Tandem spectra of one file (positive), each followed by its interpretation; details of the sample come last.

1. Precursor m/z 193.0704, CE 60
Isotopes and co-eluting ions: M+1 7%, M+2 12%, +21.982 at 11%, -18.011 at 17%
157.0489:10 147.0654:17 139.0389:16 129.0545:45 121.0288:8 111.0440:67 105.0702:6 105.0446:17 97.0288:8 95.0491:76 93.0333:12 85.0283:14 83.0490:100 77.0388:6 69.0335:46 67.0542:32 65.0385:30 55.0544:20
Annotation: Assigned ions: 111.0440 C6H7O2+, 95.0491 C6H7O+, 83.0490 C5H7O+, 69.0335 C4H5O+. C7H12O6, seen as [M+H]+. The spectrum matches Quinic acid, O=C(O)C1(O)CC(O)C(O)C(O)C1 (MSI level 2). A positional isomer or stereoisomer could give the same spectrum. tR 190 s.

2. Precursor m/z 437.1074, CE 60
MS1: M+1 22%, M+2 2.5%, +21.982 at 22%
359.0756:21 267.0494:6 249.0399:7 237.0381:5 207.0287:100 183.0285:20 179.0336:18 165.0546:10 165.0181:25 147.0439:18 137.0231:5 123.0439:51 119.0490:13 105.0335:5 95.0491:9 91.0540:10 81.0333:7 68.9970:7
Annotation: Main product ions: 207.0287 C10H7O5+, 165.0181 C8H5O4+, 123.0439 C7H7O2+. C20H21O11+; most likely C20H20O11 as [M+H]+. No structure assigned. tR 156 s.

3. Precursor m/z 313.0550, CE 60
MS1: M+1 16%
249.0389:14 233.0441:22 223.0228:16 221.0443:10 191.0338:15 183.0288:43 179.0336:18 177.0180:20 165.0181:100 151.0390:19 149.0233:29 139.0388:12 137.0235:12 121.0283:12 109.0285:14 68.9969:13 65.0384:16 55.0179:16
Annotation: Fragment formulas: 183.0288 C8H7O5+, 165.0181 C8H5O4+, 149.0233 C8H5O3+. Ion formula C13H13O9+; adduct and structure open. tR 166 s.

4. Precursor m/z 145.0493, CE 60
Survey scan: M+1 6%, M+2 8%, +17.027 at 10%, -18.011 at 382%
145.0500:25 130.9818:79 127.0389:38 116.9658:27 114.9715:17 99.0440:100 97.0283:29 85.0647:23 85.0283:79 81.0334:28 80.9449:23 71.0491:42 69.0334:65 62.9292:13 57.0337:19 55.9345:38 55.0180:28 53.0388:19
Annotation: Peaks explained: 127.0389 C6H7O3+, 99.0440 C5H7O2+, 97.0283 C5H5O2+, 85.0283 C4H5O2+, 71.0491 C4H7O+, 69.0334 C4H5O+. Ion formula C6H9O4+; adduct and structure open. tR 165 s.

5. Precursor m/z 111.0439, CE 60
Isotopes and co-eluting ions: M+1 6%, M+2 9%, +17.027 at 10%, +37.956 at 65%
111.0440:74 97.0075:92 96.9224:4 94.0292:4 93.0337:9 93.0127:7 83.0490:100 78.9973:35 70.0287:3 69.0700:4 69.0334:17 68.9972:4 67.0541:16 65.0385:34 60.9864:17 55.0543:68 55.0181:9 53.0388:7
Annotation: Peaks explained: 83.0490 C5H7O+, 69.0334 C4H5O+, 65.0385 C5H5+, 55.0543 C4H7+. Ion formula C6H7O2+; adduct and structure open. Possibly formed in the source. tR 173 s.

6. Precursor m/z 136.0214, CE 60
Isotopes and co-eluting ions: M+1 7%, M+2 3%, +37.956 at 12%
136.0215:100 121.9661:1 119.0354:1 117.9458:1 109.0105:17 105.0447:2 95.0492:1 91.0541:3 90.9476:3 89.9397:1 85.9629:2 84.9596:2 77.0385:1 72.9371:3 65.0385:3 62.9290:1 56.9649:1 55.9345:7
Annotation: Peaks explained: 109.0105 C6H5S+, 77.0385 C6H5+, 65.0385 C5H5+. Ion formula C7H6NS+; adduct and structure open. tR 159 s.

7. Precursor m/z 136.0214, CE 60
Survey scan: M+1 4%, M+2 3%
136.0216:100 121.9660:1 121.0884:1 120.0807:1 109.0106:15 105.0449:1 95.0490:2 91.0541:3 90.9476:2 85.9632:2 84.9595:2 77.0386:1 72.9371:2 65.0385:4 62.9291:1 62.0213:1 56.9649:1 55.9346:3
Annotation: Assigned ions: 109.0106 C6H5S+, 77.0386 C6H5+, 65.0385 C5H5+. Ion formula C7H6NS+; adduct and structure open. Likely class: Benzothiazoles. tR 178 s.

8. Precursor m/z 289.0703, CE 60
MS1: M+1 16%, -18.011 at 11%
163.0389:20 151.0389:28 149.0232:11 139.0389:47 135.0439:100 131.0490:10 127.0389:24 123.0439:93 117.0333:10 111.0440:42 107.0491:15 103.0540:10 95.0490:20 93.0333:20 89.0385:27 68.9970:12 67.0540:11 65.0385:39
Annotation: Fragment formulas: 139.0389 C7H7O3+, 135.0439 C8H7O2+, 123.0439 C7H7O2+, 111.0440 C6H7O2+. C15H13O6+; most likely C15H12O6 as [M+H]+. No structure assigned. tR 190 s.
Candidates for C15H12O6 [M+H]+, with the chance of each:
  0.11 2-(3,4-dihydroxyphenyl)-2H-chromene-3,5,7-triol, OC1=Cc2c(O)cc(O)cc2OC1c1ccc(O)c(O)c1
  0.03 O=C1Oc2cc(O)cc(O)c2CC1c1ccc(O)cc1O
  0.03 2-(2,6-dihydroxyphenyl)-5,7-dihydroxy-4H-chromen-3-one, O=C1Cc2c(O)cc(O)cc2OC1c1c(O)cccc1O
  0.83 not listed

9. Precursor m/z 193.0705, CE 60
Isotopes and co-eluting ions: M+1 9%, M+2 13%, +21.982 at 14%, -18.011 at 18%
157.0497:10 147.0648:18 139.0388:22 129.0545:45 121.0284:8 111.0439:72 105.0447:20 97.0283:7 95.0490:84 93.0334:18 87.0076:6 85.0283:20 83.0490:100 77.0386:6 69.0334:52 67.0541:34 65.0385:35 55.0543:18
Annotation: Quinic acid, C7H12O6, [M+H]+, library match (level 2). SMILES O=C(O)C1(O)CC(O)C(O)C(O)C1 No standard was run, so an isomer is possible. (Organic oxygen compounds / Organooxygen compounds). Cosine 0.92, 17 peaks. tR 165 s.

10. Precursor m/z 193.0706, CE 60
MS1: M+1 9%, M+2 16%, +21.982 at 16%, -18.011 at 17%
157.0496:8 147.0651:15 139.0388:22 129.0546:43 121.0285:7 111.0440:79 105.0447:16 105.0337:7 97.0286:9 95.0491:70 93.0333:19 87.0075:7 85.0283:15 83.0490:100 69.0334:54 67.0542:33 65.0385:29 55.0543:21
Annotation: Assigned ions: 111.0440 C6H7O2+, 95.0491 C6H7O+, 83.0490 C5H7O+. Putatively Quinic acid (C7H12O6, [M+H]+): O=C(O)C1(O)CC(O)C(O)C(O)C1 Isomers are not excluded. tR 181 s.

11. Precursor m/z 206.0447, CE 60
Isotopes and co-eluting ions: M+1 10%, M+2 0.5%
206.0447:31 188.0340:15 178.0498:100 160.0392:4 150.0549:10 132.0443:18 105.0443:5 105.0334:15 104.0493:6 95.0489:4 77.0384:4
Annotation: Fragments: 188.0340 C10H6NO3+, 178.0498 C9H8NO3+, 150.0549 C8H8NO2+, 132.0443 C8H6NO+, 105.0334 C7H5O+, 104.0493 C7H6N+. Ion formula C10H8NO4+; adduct and structure open. Likely class: Quinolines and derivatives. tR 176 s.

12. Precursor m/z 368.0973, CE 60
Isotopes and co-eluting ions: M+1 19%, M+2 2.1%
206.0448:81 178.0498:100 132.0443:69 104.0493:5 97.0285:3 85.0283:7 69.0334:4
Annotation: Assigned ions: 206.0448 C10H8NO4+, 178.0498 C9H8NO3+. Ion formula C16H18NO9+; adduct and structure open. tR 171 s.

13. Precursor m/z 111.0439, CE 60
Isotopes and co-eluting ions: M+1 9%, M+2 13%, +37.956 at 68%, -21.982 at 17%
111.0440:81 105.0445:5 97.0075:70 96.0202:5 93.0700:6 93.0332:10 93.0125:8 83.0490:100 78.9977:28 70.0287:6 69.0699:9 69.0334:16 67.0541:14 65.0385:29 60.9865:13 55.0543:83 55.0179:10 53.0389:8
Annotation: Main product ions: 93.0332 C6H5O+, 83.0490 C5H7O+, 69.0334 C4H5O+, 67.0541 C5H7+, 65.0385 C5H5+, 55.0543 C4H7+. Ion formula C6H7O2+; adduct and structure open. Possibly formed in the source. tR 191 s.

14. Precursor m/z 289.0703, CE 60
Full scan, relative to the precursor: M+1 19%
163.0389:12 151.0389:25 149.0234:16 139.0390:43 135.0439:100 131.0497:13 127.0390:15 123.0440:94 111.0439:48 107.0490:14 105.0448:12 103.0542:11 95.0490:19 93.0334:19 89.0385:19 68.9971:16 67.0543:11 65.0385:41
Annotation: C15H13O6+; most likely C15H12O6 as [M+H]+. No structure assigned. tR 172 s.
Candidates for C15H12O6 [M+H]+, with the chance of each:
  0.11 2-(3,4-dihydroxyphenyl)-2H-chromene-3,5,7-triol, OC1=Cc2c(O)cc(O)cc2OC1c1ccc(O)c(O)c1
  0.03 O=C1Oc2cc(O)cc(O)c2CC1c1ccc(O)cc1O
  0.03 2-(2,6-dihydroxyphenyl)-5,7-dihydroxy-4H-chromen-3-one, O=C1Cc2c(O)cc(O)cc2OC1c1c(O)cccc1O
  0.83 not listed

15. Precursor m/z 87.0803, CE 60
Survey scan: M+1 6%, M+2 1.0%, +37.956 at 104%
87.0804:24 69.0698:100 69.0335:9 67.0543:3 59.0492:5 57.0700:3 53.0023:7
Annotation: Assigned ions: 69.0698 C5H9+, 59.0492 C3H7O+. C5H11O+; most likely C5H10O as [M+H]+. No structure assigned. tR 167 s.
Candidates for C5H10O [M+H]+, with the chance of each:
  0.25 Cyclopentanol, OC1CCCC1
  0.05 2-Methyltetrahydrofuran, CC1CCCO1
  0.04 Isoprenol, C=C(C)CCO
  0.03 Tetrahydropyran, C1CCOCC1
  0.63 not listed

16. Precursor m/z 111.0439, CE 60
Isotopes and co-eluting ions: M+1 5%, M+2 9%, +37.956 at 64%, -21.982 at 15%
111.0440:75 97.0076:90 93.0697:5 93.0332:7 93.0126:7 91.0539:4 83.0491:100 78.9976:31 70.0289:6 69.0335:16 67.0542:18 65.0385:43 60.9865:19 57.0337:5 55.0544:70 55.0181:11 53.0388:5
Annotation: Assigned ions: 83.0491 C5H7O+, 55.0544 C4H7+. Ion formula C6H7O2+; adduct and structure open. Possibly formed in the source. tR 182 s.

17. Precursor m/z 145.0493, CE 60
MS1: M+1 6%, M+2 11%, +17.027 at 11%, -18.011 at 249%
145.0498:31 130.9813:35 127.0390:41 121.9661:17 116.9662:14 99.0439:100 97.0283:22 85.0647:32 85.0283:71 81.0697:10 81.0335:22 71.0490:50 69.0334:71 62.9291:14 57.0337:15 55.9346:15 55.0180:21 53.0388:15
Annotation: Fragment formulas: 99.0439 C5H7O2+, 85.0283 C4H5O2+, 69.0334 C4H5O+. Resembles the [M+H-H2O]+ spectrum of Monomethyl glutaric acid (COC(=O)CCCC(=O)O, m/z 129.0546); the precursor differs by +O. That gives C6H9O4+. The link is tentative. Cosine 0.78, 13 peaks. tR 183 s.

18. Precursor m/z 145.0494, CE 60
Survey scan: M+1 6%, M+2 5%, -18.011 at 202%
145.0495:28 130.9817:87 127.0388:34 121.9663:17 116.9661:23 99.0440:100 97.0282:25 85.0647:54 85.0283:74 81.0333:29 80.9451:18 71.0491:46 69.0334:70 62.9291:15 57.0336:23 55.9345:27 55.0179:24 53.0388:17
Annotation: Assigned ions: 127.0388 C6H7O3+, 99.0440 C5H7O2+, 85.0283 C4H5O2+, 81.0333 C5H5O+, 71.0491 C4H7O+, 69.0334 C4H5O+. Ion formula C6H9O4+; adduct and structure open. tR 156 s.

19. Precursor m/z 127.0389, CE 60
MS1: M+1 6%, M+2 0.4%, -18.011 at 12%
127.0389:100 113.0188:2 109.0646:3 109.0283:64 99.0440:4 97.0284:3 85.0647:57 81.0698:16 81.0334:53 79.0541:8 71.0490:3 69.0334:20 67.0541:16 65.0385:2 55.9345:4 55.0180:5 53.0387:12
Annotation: Ion formula C6H7O3+; adduct and structure open. tR 172 s.

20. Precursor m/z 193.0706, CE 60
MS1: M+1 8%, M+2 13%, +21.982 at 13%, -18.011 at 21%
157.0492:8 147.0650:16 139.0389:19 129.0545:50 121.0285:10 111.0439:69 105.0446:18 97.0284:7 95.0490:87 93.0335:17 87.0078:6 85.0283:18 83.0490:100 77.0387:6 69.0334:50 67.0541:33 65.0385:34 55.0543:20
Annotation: Main product ions: 95.0490 C6H7O+, 83.0490 C5H7O+. Neutral formula C7H12O6 ([M+H]+); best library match Quinic acid, SMILES O=C(O)C1(O)CC(O)C(O)C(O)C1. tR 156 s.

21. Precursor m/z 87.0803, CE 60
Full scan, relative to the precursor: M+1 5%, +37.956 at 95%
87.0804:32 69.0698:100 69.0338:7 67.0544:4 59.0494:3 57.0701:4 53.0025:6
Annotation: C5H11O+; most likely C5H10O as [M+H]+. No structure assigned. tR 176 s.
Candidates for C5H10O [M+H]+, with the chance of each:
  0.25 Cyclopentanol, OC1CCCC1
  0.05 2-Methyltetrahydrofuran, CC1CCCO1
  0.04 Isoprenol, C=C(C)CCO
  0.03 Tetrahydropyran, C1CCOCC1
  0.63 not listed

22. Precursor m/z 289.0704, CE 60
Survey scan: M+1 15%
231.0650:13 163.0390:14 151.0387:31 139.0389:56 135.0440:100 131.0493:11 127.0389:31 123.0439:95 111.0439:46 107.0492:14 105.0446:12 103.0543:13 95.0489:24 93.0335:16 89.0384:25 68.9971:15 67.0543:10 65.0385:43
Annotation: Assigned ions: 135.0440 C8H7O2+, 123.0439 C7H7O2+. C15H13O6+; most likely C15H12O6 as [M+H]+. No structure assigned. tR 162 s.
Candidates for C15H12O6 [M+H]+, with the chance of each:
  0.12 2-(3,4-dihydroxyphenyl)-2H-chromene-3,5,7-triol, OC1=Cc2c(O)cc(O)cc2OC1c1ccc(O)c(O)c1
  0.06 Oc1ccc2c(c1)OC1c3c(O)cc(O)cc3OC2C1O
  0.05 2-(2,6-dihydroxyphenyl)-5,7-dihydroxy-4H-chromen-3-one, O=C1Cc2c(O)cc(O)cc2OC1c1c(O)cccc1O
  0.77 not listed

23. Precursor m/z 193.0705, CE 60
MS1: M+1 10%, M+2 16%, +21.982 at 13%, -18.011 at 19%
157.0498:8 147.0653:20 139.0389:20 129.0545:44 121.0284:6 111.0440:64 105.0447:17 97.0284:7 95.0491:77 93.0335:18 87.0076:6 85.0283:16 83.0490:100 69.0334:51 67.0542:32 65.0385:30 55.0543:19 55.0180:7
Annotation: Main product ions: 95.0491 C6H7O+, 83.0490 C5H7O+. [M+H]+ of Quinic acid (C7H12O6); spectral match. O=C(O)C1(O)CC(O)C(O)C(O)C1 Stereochemistry is not determined. Class: Organic oxygen compounds > Organooxygen compounds. tR 173 s.

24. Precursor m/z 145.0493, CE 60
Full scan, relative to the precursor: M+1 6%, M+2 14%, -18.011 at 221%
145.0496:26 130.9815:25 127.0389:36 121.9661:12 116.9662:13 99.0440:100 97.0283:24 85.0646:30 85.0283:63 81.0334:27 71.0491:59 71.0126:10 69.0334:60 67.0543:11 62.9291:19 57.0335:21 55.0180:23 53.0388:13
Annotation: Fragment formulas: 99.0440 C5H7O2+, 85.0283 C4H5O2+, 69.0334 C4H5O+. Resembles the [M+H-H2O]+ spectrum of Monomethyl glutaric acid (COC(=O)CCCC(=O)O, m/z 129.0546); the precursor differs by +O. Ion formula C6H9O4+. The formula is firmer than the structure. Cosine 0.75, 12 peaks. tR 192 s.

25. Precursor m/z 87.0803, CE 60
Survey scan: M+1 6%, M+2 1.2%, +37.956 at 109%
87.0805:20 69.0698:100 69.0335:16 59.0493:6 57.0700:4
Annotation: Fragments: 69.0698 C5H9+, 59.0493 C3H7O+. C5H11O+; most likely C5H10O as [M+H]+. No structure assigned. tR 158 s.
Candidates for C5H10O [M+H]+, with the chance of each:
  0.25 Cyclopentanol, OC1CCCC1
  0.05 2-Methyltetrahydrofuran, CC1CCCO1
  0.04 Isoprenol, C=C(C)CCO
  0.03 Tetrahydropyran, C1CCOCC1
  0.63 not listed

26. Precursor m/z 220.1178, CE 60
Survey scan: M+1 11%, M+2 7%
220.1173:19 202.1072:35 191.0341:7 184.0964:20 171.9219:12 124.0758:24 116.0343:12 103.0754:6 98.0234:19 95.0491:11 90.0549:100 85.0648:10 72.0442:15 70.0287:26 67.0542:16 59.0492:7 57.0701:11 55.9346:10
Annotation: Fragment formulas: 202.1072 C9H16NO4+, 184.0964 C9H14NO3+, 124.0758 C7H10NO+, 98.0234 C4H4NO2+, 90.0549 C3H8NO2+, 70.0287 C3H4NO+. pantothenic acid, C9H17NO5, [M+H]+, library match (level 2). SMILES CC(C)(CO)C(O)C(=O)NCCC(=O)O Isomers are not excluded. tR 163 s.

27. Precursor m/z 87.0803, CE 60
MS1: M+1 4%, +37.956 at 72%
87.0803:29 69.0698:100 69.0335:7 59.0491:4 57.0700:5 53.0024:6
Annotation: Peaks explained: 69.0698 C5H9+, 59.0491 C3H7O+, 57.0700 C4H9+. C5H11O+; most likely C5H10O as [M+H]+. No structure assigned. tR 185 s.
Candidates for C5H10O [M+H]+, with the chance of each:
  0.25 Cyclopentanol, OC1CCCC1
  0.05 2-Methyltetrahydrofuran, CC1CCCO1
  0.04 Isoprenol, C=C(C)CCO
  0.03 Tetrahydropyran, C1CCOCC1
  0.63 not listed

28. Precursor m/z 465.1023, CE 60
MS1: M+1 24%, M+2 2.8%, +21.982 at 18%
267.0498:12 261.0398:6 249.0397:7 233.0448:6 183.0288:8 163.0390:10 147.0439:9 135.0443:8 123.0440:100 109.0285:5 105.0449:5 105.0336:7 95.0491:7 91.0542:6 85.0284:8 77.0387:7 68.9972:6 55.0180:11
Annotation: Ion formula C21H21O12+; adduct and structure open. tR 183 s.

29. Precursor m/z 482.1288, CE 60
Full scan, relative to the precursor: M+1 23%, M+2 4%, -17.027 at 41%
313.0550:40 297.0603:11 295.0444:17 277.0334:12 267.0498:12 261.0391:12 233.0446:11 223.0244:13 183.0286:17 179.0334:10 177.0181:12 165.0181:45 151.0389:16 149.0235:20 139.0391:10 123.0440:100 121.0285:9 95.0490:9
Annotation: Fragments: 313.0550 C13H13O9+, 295.0444 C13H11O8+, 183.0286 C8H7O5+, 165.0181 C8H5O4+, 149.0235 C8H5O3+, 123.0440 C7H7O2+. C21H24NO12+; most likely C21H20O12 as [M+NH4]+. No structure assigned. tR 158 s.

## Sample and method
Acquired on: Thermo Q Exactive Orbitrap
Sample: method: positive mode; run type: pooled QC; chromatography: Reversed phase; ACQUITY UPLC BEH C18 (100 x 2.1mm,1.7um); material: Plant
Dataset: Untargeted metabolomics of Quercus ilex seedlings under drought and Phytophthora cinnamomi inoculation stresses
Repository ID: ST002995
